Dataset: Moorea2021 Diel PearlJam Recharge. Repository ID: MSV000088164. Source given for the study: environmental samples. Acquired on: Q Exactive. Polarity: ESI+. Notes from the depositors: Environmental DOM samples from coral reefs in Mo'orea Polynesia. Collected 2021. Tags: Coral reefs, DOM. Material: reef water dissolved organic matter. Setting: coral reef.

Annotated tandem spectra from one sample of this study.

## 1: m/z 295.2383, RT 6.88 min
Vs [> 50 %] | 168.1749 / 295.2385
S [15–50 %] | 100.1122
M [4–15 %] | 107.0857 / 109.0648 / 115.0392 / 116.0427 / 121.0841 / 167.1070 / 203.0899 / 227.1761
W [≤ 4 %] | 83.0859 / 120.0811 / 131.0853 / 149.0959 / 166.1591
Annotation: Ion formula C17H31N2O2+; adduct and structure open.

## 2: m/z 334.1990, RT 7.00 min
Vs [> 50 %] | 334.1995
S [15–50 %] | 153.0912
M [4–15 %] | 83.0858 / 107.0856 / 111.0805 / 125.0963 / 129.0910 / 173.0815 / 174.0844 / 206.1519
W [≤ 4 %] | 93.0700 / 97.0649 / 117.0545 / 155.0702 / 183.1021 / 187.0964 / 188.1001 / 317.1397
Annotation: Ion formula C17H29NNaO4+; adduct and structure open. This ion alone may not settle the call.

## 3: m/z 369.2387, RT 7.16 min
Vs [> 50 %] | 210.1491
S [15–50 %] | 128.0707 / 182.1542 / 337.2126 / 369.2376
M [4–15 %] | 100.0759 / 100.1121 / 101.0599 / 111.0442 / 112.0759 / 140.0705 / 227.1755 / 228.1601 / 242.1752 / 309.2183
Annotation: Ion formula C19H33N2O5+; adduct and structure open.

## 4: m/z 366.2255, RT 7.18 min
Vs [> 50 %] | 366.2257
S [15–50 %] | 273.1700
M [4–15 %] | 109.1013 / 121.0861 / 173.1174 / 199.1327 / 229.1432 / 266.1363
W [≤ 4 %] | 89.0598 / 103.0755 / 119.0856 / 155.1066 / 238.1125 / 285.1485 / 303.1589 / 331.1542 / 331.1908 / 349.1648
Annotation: Ion formula C18H33NNaO5+; adduct and structure open. This ion alone may not settle the call.

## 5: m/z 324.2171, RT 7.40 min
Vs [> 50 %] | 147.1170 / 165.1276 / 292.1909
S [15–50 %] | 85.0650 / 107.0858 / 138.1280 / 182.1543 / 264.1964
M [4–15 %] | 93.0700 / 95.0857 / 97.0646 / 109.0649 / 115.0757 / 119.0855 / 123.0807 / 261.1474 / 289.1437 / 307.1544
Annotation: Ion formula C18H30NO4+; adduct and structure open.
